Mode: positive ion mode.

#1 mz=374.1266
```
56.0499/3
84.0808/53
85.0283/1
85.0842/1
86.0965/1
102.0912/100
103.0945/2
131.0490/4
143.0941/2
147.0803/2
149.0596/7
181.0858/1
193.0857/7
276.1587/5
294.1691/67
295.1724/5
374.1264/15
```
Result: Likely formula C16H23NO7S ([M+H]+, ion C16H24NO7S+). Retention time: 169 s.
Peaks:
84.0808: C5H10N+
102.0912: C5H12NO+
131.0490: C9H7O+
149.0596: C9H9O2+
193.0857: C11H13O3+
276.1587: C16H22NO3+ loss of H2O4S
294.1691: C16H24NO4+ loss of SO3
374.1264: C16H24NO7S+ precursor
Ranked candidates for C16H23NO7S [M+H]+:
O=C(CCCCc1ccc(O)c(OS(=O)(=O)O)c1)N1CCC(O)CC1, p=0.46
O=C(CCCCc1ccc(O)c(OS(=O)(=O)O)c1)N1CCCC(O)C1 (in silico), p=0.03
something else, p=0.51

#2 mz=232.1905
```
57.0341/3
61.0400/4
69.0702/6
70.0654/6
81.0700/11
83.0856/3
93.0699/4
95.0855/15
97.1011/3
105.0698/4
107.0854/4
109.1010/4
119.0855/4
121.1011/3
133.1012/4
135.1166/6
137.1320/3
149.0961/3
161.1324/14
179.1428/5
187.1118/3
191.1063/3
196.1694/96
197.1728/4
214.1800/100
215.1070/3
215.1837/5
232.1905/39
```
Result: Likely formula C12H25NO3 ([M+H]+, ion C12H26NO3+). Retention time: 169 s.
Peaks:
69.0702: C5H9+
70.0654: C4H8N+
81.0700: C6H9+
95.0855: C7H11+
135.1166: C10H15+ loss of C2H11NO3
161.1324: C12H17+ loss of H9NO3
179.1428: C12H19O+ loss of 2 H2O + NH3
196.1694: C12H22NO+ loss of 2 H2O
214.1800: C12H24NO2+ loss of H2O
232.1905: C12H26NO3+ precursor

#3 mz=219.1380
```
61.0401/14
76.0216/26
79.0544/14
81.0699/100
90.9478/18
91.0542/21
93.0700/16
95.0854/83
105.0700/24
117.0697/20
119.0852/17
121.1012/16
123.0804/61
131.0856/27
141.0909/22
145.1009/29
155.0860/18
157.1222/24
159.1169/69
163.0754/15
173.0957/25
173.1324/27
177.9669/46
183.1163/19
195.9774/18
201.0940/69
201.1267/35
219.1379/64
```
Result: Likely formula C14H18O2 ([M+H]+, ion C14H19O2+). Retention time: 170 s.
Peaks:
79.0544: C6H7+
81.0699: C6H9+
91.0542: C7H7+
93.0700: C7H9+
95.0854: C7H11+
105.0700: C8H9+
117.0697: C9H9+
119.0852: C9H11+
121.1012: C9H13+ loss of C5H6O2
123.0804: C8H11O+ loss of C6H8O
131.0856: C10H11+ loss of C4H8O2
141.0909: C8H13O2+ loss of C6H6
145.1009: C11H13+ loss of C3H6O2
155.0860: C12H11+ loss of C2H8O2
159.1169: C12H15+ loss of C2H4O2
163.0754: C10H11O2+ loss of C4H8
173.0957: C12H13O+ loss of C2H6O
173.1324: C13H17+ loss of CH2O2
183.1163: C14H15+ loss of 2 H2O
201.1267: C14H17O+ loss of H2O
219.1379: C14H19O2+ precursor

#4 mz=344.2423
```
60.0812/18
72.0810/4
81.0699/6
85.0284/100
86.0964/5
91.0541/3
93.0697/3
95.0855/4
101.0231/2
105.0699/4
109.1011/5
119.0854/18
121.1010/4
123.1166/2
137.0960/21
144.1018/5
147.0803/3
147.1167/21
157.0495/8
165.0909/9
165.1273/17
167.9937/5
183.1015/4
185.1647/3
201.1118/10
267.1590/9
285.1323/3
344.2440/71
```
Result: [M+H]+ of CAR 11:1;O, C18H33NO5 (rule-based lipid annotation). The places of the oxygens and of any double bond are not determined. Retention time: 172 s.
Peaks:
60.0812: C3H10N+
81.0699: C6H9+
85.0284: C4H5O2+
86.0964: C5H12N+
95.0855: C7H11+
109.1011: C8H13+
119.0854: C9H11+
121.1010: C9H13+
137.0960: C9H13O+
144.1018: C7H14NO2+
147.1167: C11H15+
157.0495: C7H9O4+
165.0909: C10H13O2+
165.1273: C11H17O+
183.1015: C10H15O3+
201.1118: C10H17O4+
267.1590: C15H23O4+ loss of C3H11NO
344.2440: C18H34NO5+ precursor

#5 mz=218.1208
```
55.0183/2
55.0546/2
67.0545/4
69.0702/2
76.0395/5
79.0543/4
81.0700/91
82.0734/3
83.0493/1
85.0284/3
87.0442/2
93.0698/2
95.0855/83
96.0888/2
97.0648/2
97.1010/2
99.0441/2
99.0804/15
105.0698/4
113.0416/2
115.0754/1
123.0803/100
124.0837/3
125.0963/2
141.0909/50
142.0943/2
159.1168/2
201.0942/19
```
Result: Best ion formula, uncertain: C10H20NO2S+. Retention time: 173 s.
Peaks:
76.0395: C2H6NO2+
79.0543: C6H7+
81.0700: C6H9+
95.0855: C7H11+
99.0804: C6H11O+
105.0698: C8H9+
123.0803: C8H11O+ loss of C2H9NOS
141.0909: C8H13O2+ loss of C2H7NS
201.0942: C10H17O2S+ loss of NH3

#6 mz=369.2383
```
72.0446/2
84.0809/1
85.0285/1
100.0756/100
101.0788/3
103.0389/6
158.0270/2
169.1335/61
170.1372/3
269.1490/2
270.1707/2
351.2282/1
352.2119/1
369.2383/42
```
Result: Best ion formula, uncertain: C19H33N2O5+. Retention time: 173 s.
Peaks:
100.0756: C5H10NO+
103.0389: C4H7O3+
169.1335: C9H17N2O+
369.2383: C19H33N2O5+ precursor

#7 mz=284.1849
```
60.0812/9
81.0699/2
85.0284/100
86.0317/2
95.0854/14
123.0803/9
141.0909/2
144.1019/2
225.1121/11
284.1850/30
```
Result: Lipid: CAR 8:2 (C15H25NO4, [M+H]+). Double-bond position and branching are not determined. Retention time: 173 s.
Peaks:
60.0812: C3H10N+
85.0284: C4H5O2+
95.0854: C7H11+
123.0803: C8H11O+
225.1121: C12H17O4+ loss of C3H9N
284.1850: C15H26NO4+ precursor

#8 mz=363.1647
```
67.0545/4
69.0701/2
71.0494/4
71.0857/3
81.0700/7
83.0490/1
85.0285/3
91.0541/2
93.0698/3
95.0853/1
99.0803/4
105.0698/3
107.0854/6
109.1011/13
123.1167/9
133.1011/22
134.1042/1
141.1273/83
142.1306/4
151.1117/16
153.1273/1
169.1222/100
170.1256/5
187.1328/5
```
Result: Likely formula C16H26O9 ([M+H]+, ion C16H27O9+). Retention time: 173 s.
Peaks:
81.0700: C6H9+
107.0854: C8H11+
109.1011: C8H13+
123.1167: C9H15+
133.1011: C10H13+
141.1273: C9H17O+
151.1117: C10H15O+
169.1222: C10H17O2+
187.1328: C10H19O3+

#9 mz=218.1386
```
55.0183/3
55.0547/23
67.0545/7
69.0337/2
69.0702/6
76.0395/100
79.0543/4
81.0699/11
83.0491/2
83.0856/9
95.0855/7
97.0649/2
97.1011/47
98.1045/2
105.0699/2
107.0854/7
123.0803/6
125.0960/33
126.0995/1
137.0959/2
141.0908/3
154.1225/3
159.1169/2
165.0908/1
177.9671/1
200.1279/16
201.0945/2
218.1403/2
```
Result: Composition C10H20NO4+; not identified further. Class: Carboxylic acids and derivatives. Retention time: 174 s.
Peaks:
55.0547: C4H7+
67.0545: C5H7+
69.0702: C5H9+
76.0395: C2H6NO2+
81.0699: C6H9+
83.0856: C6H11+
95.0855: C7H11+
97.1011: C7H13+
107.0854: C8H11+
123.0803: C8H11O+ loss of C2H9NO3
125.0960: C8H13O+ loss of C2H7NO3
200.1279: C10H18NO3+ loss of H2O
218.1403: C10H20NO4+ precursor

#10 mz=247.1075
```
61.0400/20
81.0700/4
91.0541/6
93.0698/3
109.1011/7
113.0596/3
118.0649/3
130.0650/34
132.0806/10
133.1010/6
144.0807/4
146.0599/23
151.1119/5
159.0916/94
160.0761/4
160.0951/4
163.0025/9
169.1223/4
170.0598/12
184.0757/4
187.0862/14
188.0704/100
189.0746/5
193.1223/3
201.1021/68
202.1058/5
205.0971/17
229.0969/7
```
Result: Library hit: N-Acetyltryptophan; C13H14N2O3; [M+H]+; c1cccc2[nH]cc(CC(NC(C)=O)C(=O)O)c12. Compound class: Organic acids and derivatives > Carboxylic acids and derivatives. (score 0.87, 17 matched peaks). Retention time: 174 s.
Peaks:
118.0649: C8H8N+ from *c1c[nH]c2ccccc12
130.0650: C9H8N+ indolylmethyl (quinolinium)
132.0806: C9H10N+ from *Cc1c[nH]c2ccccc12
144.0807: C10H10N+
146.0599: C9H8NO+
159.0916: C10H11N2+ tryptophan immonium
160.0761: C10H10NO+ loss of C3H5NO2
170.0598: C11H8NO+ loss of C2H7NO2
184.0757: C12H10NO+ loss of CH5NO2
187.0862: C11H11N2O+ loss of C2H4O2
188.0704: C11H10NO2+ from *C(Cc1c[nH]c2ccccc12)C(=O)O
201.1021: C12H13N2O+ loss of CH2O2
205.0971: C11H13N2O2+ loss of C2H2O
229.0969: C13H13N2O2+ loss of H2O

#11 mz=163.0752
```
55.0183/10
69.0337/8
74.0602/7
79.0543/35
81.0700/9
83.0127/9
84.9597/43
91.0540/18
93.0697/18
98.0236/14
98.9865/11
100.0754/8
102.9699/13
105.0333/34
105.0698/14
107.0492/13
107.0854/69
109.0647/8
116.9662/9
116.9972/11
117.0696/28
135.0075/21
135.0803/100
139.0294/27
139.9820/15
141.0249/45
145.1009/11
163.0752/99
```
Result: Composition C10H11O2+; not identified further. Retention time: 175 s.
Peaks:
55.0183: C3H3O+
69.0337: C4H5O+ loss of C6H6O
79.0543: C6H7+ loss of C4H4O2
81.0700: C6H9+ loss of C4H2O2
83.0127: C4H3O2+ loss of C6H8
91.0540: C7H7+ loss of C3H4O2
93.0697: C7H9+ loss of C3H2O2
105.0333: C7H5O+ loss of C3H6O
105.0698: C8H9+ loss of C2H2O2
107.0492: C7H7O+ loss of C3H4O
107.0854: C8H11+ loss of C2O2
109.0647: C7H9O+ loss of C3H2O
117.0696: C9H9+ loss of CH2O2
135.0803: C9H11O+ loss of CO
163.0752: C10H11O2+ precursor

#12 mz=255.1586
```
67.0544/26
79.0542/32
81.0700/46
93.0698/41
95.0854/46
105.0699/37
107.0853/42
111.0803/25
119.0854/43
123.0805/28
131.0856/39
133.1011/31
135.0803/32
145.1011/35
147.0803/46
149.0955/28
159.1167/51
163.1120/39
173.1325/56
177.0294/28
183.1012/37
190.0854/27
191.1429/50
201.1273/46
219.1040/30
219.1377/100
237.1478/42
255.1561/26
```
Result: Likely formula C14H22O4 ([M+H]+, ion C14H23O4+). Retention time: 175 s.
Peaks:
67.0544: C5H7+
79.0542: C6H7+
81.0700: C6H9+
93.0698: C7H9+
95.0854: C7H11+
105.0699: C8H9+
107.0853: C8H11+
111.0803: C7H11O+
119.0854: C9H11+
123.0805: C8H11O+
131.0856: C10H11+
133.1011: C10H13+
135.0803: C9H11O+
145.1011: C11H13+
149.0955: C10H13O+
159.1167: C12H15+ loss of C2H8O4
163.1120: C11H15O+ loss of C3H8O3
173.1325: C13H17+ loss of CH6O4
183.1012: C10H15O3+ loss of C4H8O
191.1429: C13H19O+ loss of CH2O2 + H2O
201.1273: C14H17O+ loss of 3 H2O
219.1377: C14H19O2+ loss of 2 H2O
237.1478: C14H21O3+ loss of H2O
255.1561: C14H23O4+ precursor

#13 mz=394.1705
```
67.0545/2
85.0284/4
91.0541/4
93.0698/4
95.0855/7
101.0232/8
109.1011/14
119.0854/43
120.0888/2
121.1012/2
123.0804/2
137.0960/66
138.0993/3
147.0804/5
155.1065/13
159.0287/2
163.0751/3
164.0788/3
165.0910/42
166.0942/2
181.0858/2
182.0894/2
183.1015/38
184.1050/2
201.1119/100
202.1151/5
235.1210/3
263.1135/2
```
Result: Likely formula C16H24O10 ([M+NH4]+, ion C16H28NO10+). Retention time: 175 s.
Peaks:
91.0541: C7H7+
93.0698: C7H9+
95.0855: C7H11+
101.0232: C4H5O3+
109.1011: C8H13+
119.0854: C9H11+
137.0960: C9H13O+
147.0804: C10H11O+
155.1065: C9H15O2+
165.0910: C10H13O2+
183.1015: C10H15O3+
201.1119: C10H17O4+

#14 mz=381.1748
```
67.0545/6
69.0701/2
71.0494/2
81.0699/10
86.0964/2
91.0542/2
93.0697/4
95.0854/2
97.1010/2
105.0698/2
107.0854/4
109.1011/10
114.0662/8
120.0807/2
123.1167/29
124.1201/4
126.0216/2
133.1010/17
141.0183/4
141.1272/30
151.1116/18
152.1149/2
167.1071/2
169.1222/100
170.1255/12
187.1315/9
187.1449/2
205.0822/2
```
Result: Likely formula C16H28O10 ([M+H]+, ion C16H29O10+). Retention time: 176 s.
Peaks:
67.0545: C5H7+
81.0699: C6H9+
109.1011: C8H13+
123.1167: C9H15+
133.1010: C10H13+
141.1272: C9H17O+
151.1116: C10H15O+
169.1222: C10H17O2+

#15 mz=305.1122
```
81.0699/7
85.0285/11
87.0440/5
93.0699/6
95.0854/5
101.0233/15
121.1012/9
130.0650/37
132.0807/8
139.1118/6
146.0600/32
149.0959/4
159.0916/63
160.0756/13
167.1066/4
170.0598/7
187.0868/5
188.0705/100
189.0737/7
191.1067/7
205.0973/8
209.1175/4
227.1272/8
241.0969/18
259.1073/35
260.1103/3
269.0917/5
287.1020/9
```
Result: [M+H]+ of C15H16N2O5. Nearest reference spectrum 2-(3-carboxypropanoylamino)-3-indol-3-ylpropanoic acid, O=C(O)CCC(O)=NC(Cc1c[nH]c2ccccc12)C(=O)O; the fit is partial, so an isomer is as likely. Compound class: Organic acids and derivatives / Carboxylic acids and derivatives. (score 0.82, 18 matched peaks). Retention time: 176 s.
Peaks:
101.0233: C4H5O3+
130.0650: C9H8N+
132.0807: C9H10N+
146.0600: C9H8NO+
159.0916: C10H11N2+
160.0756: C10H10NO+
170.0598: C11H8NO+
187.0868: C11H11N2O+
188.0705: C11H10NO2+
205.0973: C11H13N2O2+
241.0969: C14H13N2O2+ loss of CH2O2 + H2O
259.1073: C14H15N2O3+ loss of CH2O2
269.0917: C15H13N2O3+ loss of 2 H2O
287.1020: C15H15N2O4+ loss of H2O

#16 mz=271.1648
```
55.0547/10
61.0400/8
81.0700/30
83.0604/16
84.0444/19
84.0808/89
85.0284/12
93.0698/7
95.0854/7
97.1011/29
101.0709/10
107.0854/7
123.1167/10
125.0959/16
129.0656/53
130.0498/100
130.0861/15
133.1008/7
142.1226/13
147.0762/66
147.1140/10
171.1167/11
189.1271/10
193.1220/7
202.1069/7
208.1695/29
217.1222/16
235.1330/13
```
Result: Composition C13H23N2O4+; not identified further. Class: Carboxylic acids and derivatives. Retention time: 176 s.
Peaks:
55.0547: C4H7+
81.0700: C6H9+
83.0604: C4H7N2+
84.0444: C4H6NO+
84.0808: C5H10N+
85.0284: C4H5O2+
93.0698: C7H9+
95.0854: C7H11+
97.1011: C7H13+
101.0709: C4H9N2O+
107.0854: C8H11+
123.1167: C9H15+
125.0959: C8H13O+
129.0656: C5H9N2O2+
130.0498: C5H8NO3+
130.0861: C6H12NO2+
133.1008: C10H13+
142.1226: C8H16NO+
147.0762: C5H11N2O3+
193.1220: C12H17O2+ loss of CH6N2O2
202.1069: C9H16NO4+ loss of C4H7N

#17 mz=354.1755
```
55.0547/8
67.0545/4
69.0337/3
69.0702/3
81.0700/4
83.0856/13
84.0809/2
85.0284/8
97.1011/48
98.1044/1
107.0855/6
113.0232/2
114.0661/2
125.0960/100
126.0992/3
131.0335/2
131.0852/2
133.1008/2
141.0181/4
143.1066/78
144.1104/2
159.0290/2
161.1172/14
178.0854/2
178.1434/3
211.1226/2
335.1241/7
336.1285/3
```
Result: Likely formula C14H24O9 ([M+NH4]+, ion C14H28NO9+). Retention time: 177 s.
Peaks:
55.0547: C4H7+
81.0700: C6H9+
83.0856: C6H11+
85.0284: C4H5O2+
97.1011: C7H13+
107.0855: C8H11+
125.0960: C8H13O+
141.0181: C6H5O4+
143.1066: C8H15O2+
161.1172: C8H17O3+

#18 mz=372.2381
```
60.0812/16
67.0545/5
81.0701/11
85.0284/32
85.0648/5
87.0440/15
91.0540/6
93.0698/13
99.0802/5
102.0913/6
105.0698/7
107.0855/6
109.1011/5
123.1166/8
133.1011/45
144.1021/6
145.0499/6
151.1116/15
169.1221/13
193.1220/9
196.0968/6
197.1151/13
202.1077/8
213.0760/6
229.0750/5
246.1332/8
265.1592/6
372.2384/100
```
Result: Fragments are those of a acylcarnitine. Mass fits CAR 12:2;O2, C19H33NO6, as [M+H]+. Retention time: 177 s.
Peaks:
60.0812: C3H10N+
67.0545: C5H7+
81.0701: C6H9+
85.0284: C4H5O2+
85.0648: C5H9O+
87.0440: C4H7O2+
91.0540: C7H7+
93.0698: C7H9+
99.0802: C6H11O+
102.0913: C5H12NO+
105.0698: C8H9+
107.0855: C8H11+
109.1011: C8H13+
123.1166: C9H15+
133.1011: C10H13+
144.1021: C7H14NO2+
145.0499: C6H9O4+
151.1116: C10H15O+
169.1221: C10H17O2+
193.1220: C12H17O2+
196.0968: C10H14NO3+
202.1077: C9H16NO4+
213.0760: C10H13O5+
246.1332: C11H20NO5+
372.2384: C19H34NO6+ precursor

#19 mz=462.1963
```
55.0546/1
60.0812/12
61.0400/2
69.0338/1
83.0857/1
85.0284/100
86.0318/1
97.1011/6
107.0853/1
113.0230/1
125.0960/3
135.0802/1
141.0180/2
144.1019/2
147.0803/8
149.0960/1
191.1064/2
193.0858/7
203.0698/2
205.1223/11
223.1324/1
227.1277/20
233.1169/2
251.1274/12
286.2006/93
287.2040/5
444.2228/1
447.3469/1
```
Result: Composition C20H32NO11+; not identified further. Retention time: 178 s.
Peaks:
85.0284: C4H5O2+
97.1011: C7H13+
147.0803: C10H11O+
193.0858: C11H13O3+
205.1223: C13H17O2+
227.1277: C12H19O4+
251.1274: C14H19O4+
286.2006: C15H28NO4+

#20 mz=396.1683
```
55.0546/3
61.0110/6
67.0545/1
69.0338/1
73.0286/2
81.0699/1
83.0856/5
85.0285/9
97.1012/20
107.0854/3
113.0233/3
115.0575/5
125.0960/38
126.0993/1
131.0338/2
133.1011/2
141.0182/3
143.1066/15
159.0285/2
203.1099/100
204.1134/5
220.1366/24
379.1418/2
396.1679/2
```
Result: Best ion formula, uncertain: C16H30NO8S+. Retention time: 179 s.
Peaks:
61.0110: C2H5S+
83.0856: C6H11+
85.0285: C4H5O2+
97.1012: C7H13+
115.0575: C6H11S+
125.0960: C8H13O+
143.1066: C8H15O2+
203.1099: C10H19O2S+
220.1366: C10H22NO2S+
396.1679: C16H30NO8S+ precursor

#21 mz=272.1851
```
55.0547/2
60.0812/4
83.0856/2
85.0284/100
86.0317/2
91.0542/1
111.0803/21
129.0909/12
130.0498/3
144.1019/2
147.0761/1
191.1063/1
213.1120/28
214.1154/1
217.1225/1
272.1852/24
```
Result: [M+H]+ of CAR 7:1, C14H25NO4 (rule-based lipid annotation). The chain is known only by its carbons and double bonds. Retention time: 181 s.
Peaks:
60.0812: C3H10N+
85.0284: C4H5O2+
111.0803: C7H11O+
129.0909: C7H13O2+
213.1120: C11H17O4+ loss of C3H9N
272.1852: C14H26NO4+ precursor

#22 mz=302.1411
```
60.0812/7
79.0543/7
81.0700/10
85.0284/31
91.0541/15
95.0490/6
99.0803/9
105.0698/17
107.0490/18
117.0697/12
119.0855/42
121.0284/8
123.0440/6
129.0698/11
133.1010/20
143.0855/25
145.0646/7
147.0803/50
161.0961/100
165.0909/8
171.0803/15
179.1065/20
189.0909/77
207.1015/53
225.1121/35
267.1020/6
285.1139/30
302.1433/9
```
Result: Composition C14H24NO4S+; not identified further. Retention time: 182 s.
Peaks:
79.0543: C6H7+
81.0700: C6H9+
85.0284: C4H5O2+
91.0541: C7H7+
95.0490: C6H7O+
99.0803: C6H11O+
105.0698: C8H9+
107.0490: C7H7O+
117.0697: C9H9+
119.0855: C9H11+
121.0284: C7H5O2+
123.0440: C7H7O2+
129.0698: C10H9+
133.1010: C10H13+
143.0855: C11H11+
145.0646: C10H9O+
147.0803: C10H11O+
161.0961: C11H13O+
165.0909: C10H13O2+
171.0803: C12H11O+
179.1065: C11H15O2+
189.0909: C12H13O2+
207.1015: C12H15O3+ loss of C2H9NOS
225.1121: C12H17O4+ loss of C2H7NS
302.1433: C14H24NO4S+ precursor

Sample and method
Organism or sample type: Homo sapiens
Instrument: Q Exactive
This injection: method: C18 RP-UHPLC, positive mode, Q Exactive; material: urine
Dataset: IIN - Seed Urine Data
